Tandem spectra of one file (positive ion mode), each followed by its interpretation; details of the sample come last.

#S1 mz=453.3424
    [387.099, 79]
    [366.745, 54]
    [323.235, 73]
    [321.894, 126]
    [313.859, 98]
    [276.848, 94]
    [227.176, 999] "C12H23N2O2+"
    [210.167, 83]
    [209.164, 487] "C12H21N2O+"
    [188.925, 158]
    [101.106, 88]
    [100.112, 359] "C6H14N+"
Annotation?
Composition C24H45N4O4+; not identified further. Estimated probability 0.91. Retention time: 1.3 min.

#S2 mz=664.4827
    [661.528, 26]
    [571.138, 20]
    [525.484, 52] "C33H65O4+"
    [525.457, 56]
    [525.407, 25]
    [524.581, 22]
    [524.477, 319]
    [523.588, 33]
    [523.471, 999] "C33H63O4+"
    [299.261, 91]
    [269.260, 21]
    [268.260, 163]
    [267.162, 21]
    [226.225, 25]
    [225.220, 40]
    [213.208, 22]
    [207.183, 37]
    [200.073, 21]
    [165.170, 23]
    [152.147, 45]
    [151.145, 44]
    [149.127, 26]
    [124.943, 28]
    [111.119, 31]
    [110.098, 22]
    [109.101, 85] "C8H13+"
    [97.100, 29]
    [96.088, 29]
    [95.083, 21]
What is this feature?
Composition C35H71NO8P+; not identified further. Class: Glycerophospholipids. Estimated probability 1.00. Retention time: 12.1 min.

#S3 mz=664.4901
    [661.313, 28]
    [627.909, 41]
    [616.470, 31]
    [573.309, 31]
    [563.491, 27]
    [550.406, 33]
    [539.997, 32]
    [525.490, 89] "C33H65O4+"
    [524.479, 419]
    [523.548, 36]
    [523.474, 999] "C33H63O4+"
    [509.466, 38]
    [428.396, 28]
    [426.040, 31]
    [403.234, 39]
    [379.224, 33]
    [314.295, 50]
    [299.257, 95] "C18H35O3+"
    [268.268, 192]
    [265.254, 43] "C18H33O+"
    [256.219, 32]
    [246.081, 39]
    [217.120, 43]
    [216.918, 39]
    [215.990, 28]
    [215.061, 32]
    [207.211, 39]
    [152.135, 32]
    [151.140, 41]
    [143.145, 40]
    [137.136, 109]
    [137.063, 49]
    [125.133, 77] "C9H17+"
    [123.119, 44]
    [97.103, 44]
    [95.088, 114]
What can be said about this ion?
Level 3: PE 30:0 | C35H70NO8P | [M+H]+. Retention time: 12.1 min.

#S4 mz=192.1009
    [192.100, 999] "C11H14NO2+ (precursor)"
    [181.073, 29]
    [176.109, 7]
    [174.087, 20]
    [164.065, 15]
    [150.091, 328] "C9H12NO+ (C2H2O lost)"
    [149.081, 135]
    [148.075, 30] "C9H10NO+ (C2H4O lost)"
    [135.050, 17]
    [134.059, 150] "C8H8NO+ (C3H6O lost)"
    [134.037, 15]
    [132.089, 21]
    [128.961, 14]
    [122.096, 15] "C8H12N+ (C3H2O2 lost)"
    [109.085, 19]
    [108.081, 53] "C7H10N+ (C4H4O2 lost)"
    [107.072, 42]
    [106.065, 20] "C7H8N+ (C4H6O2 lost)"
    [106.052, 10]
    [104.999, 19]
What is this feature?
Composition C11H14NO2+; not identified further. Class: Pyridines and derivatives. Estimated probability 1.00. Retention time: 2.4 min.

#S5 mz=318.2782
    [309.058, 60]
    [263.138, 74]
    [255.986, 55]
    [251.122, 99]
    [245.230, 50]
    [222.183, 85]
    [220.246, 79]
    [220.178, 212]
    [219.175, 999] "C15H23O+ (C6H13N lost)"
    [219.143, 59]
    [215.148, 66]
    [215.095, 42]
    [210.011, 87]
    [203.144, 101] "C14H19O+"
    [202.113, 62]
    [201.074, 44]
    [197.133, 67]
    [195.115, 43]
    [182.975, 60]
    [182.013, 64]
    [177.020, 53]
    [167.994, 84]
    [166.864, 63]
    [164.132, 46]
    [163.113, 159]
    [160.028, 71]
    [158.124, 117]
    [151.030, 65]
    [148.024, 62]
    [147.115, 83]
    [137.088, 59]
    [135.043, 45]
    [120.089, 76]
    [109.065, 69] "C7H9O+"
    [105.067, 46]
    [100.114, 63]
What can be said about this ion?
Composition C21H36NO+; not identified further. Estimated probability 0.91. Retention time: 5.3 min.

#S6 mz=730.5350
    [728.500, 59]
    [727.939, 76]
    [727.523, 65]
    [691.438, 62]
    [624.441, 64]
    [591.558, 122]
    [591.511, 136]
    [590.508, 339]
    [589.513, 999]
    [538.443, 57] "C32H60NO5+"
    [512.350, 56] "C28H51NO5P+"
    [489.239, 59]
    [436.742, 65]
    [384.357, 66]
    [382.232, 69]
    [367.385, 92]
    [367.361, 68]
    [366.362, 397]
    [337.267, 61]
    [306.253, 103]
    [284.287, 109]
    [263.234, 79]
    [253.244, 170]
    [245.114, 56] "C8H22O6P+"
    [220.073, 55] "C8H15NO4P+"
    [210.107, 63]
    [210.071, 84]
    [189.128, 63] "C13H17O+"
    [184.069, 147]
    [175.146, 74]
    [150.176, 65]
    [123.104, 68]
    [121.100, 60] "C9H13+"
    [117.061, 68]
    [109.096, 116]
    [107.084, 56] "C8H11+"
Identity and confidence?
Composition C40H77NO8P+; not identified further. Class: Glycerophospholipids. Estimated probability 0.96. Retention time: 9.0 min.

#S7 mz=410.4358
    [326.341, 48] "C21H44NO+ (C6H12 lost)"
    [285.300, 191]
    [284.294, 999] "C18H38NO+"
    [256.266, 21]
    [207.106, 29]
    [206.100, 118]
Annotation?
C27H56NO+; most likely C27H55NO as [M+H]+. No structure assigned. Class: Fatty Acyls. Estimated probability 0.96. Retention time: 9.7 min.
Possible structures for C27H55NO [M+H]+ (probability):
- N-nonyloctadecanamide, CCCCCCCCCCCCCCCCCC(=O)NCCCCCCCCC, p=0.13
- N-(7-methyloctyl)octadecanamide, CCCCCCCCCCCCCCCCCC(=O)NCCCCCCC(C)C, p=0.04
- something else, p=0.83

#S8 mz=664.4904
    [623.988, 115]
    [602.513, 90]
    [558.021, 90]
    [547.249, 86]
    [541.429, 132]
    [540.390, 123]
    [523.470, 999] "C33H63O4+"
    [517.498, 104]
    [510.458, 166]
    [509.458, 196] "C32H61O4+"
    [497.295, 166]
    [491.424, 146] "C28H60O4P+"
    [488.319, 107]
    [478.404, 174] "C26H57NO4P+"
    [442.146, 100]
    [405.242, 127] "C20H38O6P+"
    [400.220, 97]
    [364.352, 111]
    [359.211, 155]
    [345.293, 107]
    [331.316, 104]
    [330.022, 92]
    [312.273, 123]
    [291.241, 118]
    [288.128, 187]
    [286.252, 127] "C20H32N+"
    [277.111, 104]
    [269.235, 116]
    [267.161, 120] "C15H23O4+"
    [258.229, 185]
    [257.227, 99] "C19H29+"
    [227.102, 141]
    [203.131, 167]
    [191.025, 139]
    [175.108, 171]
    [159.124, 155]
What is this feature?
phosphatidylethanolamine; PE 30:0; C35H70NO8P; [M+H]+. Retention time: 10.2 min.

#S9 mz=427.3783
    [345.143, 47]
    [313.236, 38]
    [309.279, 56] "C20H37O2+"
    [284.287, 57]
    [256.275, 48]
    [240.232, 49]
    [233.136, 41]
    [206.144, 38]
    [204.131, 108]
    [203.129, 999] "C10H19O4+"
    [197.811, 52]
    [191.103, 39]
    [186.116, 41]
    [185.119, 718] "C10H17O3+"
    [167.109, 62]
    [165.092, 123] "C10H13O2+"
    [157.122, 89] "C9H17O2+"
    [150.102, 48]
    [147.117, 66] "C11H15+"
    [141.104, 41]
    [139.135, 53]
    [139.112, 545] "C9H15O+"
    [137.100, 48]
    [135.852, 36]
    [131.089, 79]
    [125.101, 56]
    [122.102, 46]
    [121.102, 313] "C9H13+"
    [121.086, 117] "C5H13O3+"
    [119.043, 49]
    [112.120, 69]
    [111.118, 90]
    [101.045, 84]
    [98.102, 45]
    [97.104, 41]
    [97.066, 182]
Annotation?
C26H51O4+; most likely C26H50O4 as [M+H]+. No structure assigned. Class: Fatty Acyls. Estimated probability 0.92. Retention time: 9.2 min.
Possible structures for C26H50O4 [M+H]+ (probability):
- bis (2ethylhexyl) sebacate, CCCCC(CC)COC(=O)CCCCCCCCC(=O)OCC(CC)CCCC, p=0.23
- Dioctyl sebacate, CCCCCCCCOC(=O)CCCCCCCCC(=O)OCCCCCCCC, p=0.09
- 10-O-(2-ethylhexyl) 1-O-octyl decanedioate, CCCCCCCCOC(=O)CCCCCCCCC(=O)OCC(CC)CCCC, p=0.05
- bis(6-methylheptyl) decanedioate, CC(C)CCCCCOC(=O)CCCCCCCCC(=O)OCCCCCC(C)C, p=0.04
- something else, p=0.59

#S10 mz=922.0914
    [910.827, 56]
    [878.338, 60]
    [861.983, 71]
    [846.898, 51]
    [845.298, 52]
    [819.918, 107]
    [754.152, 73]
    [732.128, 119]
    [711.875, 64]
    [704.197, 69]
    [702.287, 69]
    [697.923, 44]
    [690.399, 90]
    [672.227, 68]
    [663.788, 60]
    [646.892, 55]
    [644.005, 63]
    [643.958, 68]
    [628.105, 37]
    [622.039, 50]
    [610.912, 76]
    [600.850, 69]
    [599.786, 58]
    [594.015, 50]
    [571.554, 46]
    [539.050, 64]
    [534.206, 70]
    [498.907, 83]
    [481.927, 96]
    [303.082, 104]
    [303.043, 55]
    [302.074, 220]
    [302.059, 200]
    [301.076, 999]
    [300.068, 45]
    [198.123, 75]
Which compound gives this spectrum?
Unassigned. Retention time: 2.6 min.

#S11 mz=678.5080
    [653.658, 45]
    [637.904, 42]
    [622.037, 51]
    [576.912, 45]
    [551.303, 67]
    [539.882, 46]
    [535.488, 42]
    [533.292, 75]
    [525.481, 90]
    [525.014, 44]
    [524.574, 46]
    [524.533, 65]
    [524.471, 259]
    [523.474, 999] "C33H63O4+"
    [417.758, 47]
    [374.269, 53]
    [362.752, 44]
    [343.747, 46]
    [299.263, 76]
    [264.259, 47]
    [243.232, 48] "C15H31O2+"
    [218.921, 66]
    [216.924, 56]
    [208.884, 50]
    [207.211, 105] "C15H27+"
    [185.075, 61]
    [184.891, 93]
    [156.990, 51] "C2H6O6P+"
    [149.134, 54] "C11H17+"
    [141.166, 42]
    [125.129, 60]
    [123.116, 92] "C9H15+"
    [122.103, 47]
    [121.105, 63]
    [109.098, 75]
    [97.102, 68] "C7H13+"
What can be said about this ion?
Composition C36H73NO8P+; not identified further. Class: Glycerophospholipids. Estimated probability 0.97. Retention time: 12.3 min.

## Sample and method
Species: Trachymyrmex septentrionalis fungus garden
MS platform: maXis
Study design: Fungus garden extracts from Trachymyrmex septentrionalis ant colonies were profiled by LC-MS/MS to test an ion identity networking workflow. The design is observational across colonies, with methanol blanks and a standard mix.
Preparation in this study: Fungus gardens extracted with dichloromethane:methanol 2:1; UltiMate 3000 UPLC, Kinetex C18 1.7 um 50x2.1 mm column, maXis Q-TOF, ESI positive.
Sample metadata: latitude and longitude as deposited: 34.58 N, 78.45 W; extract: dichloromethane-methanol 2:1; material: fungus garden; method: reverse phase C18, ESI positive, maXis Q-TOF
Study: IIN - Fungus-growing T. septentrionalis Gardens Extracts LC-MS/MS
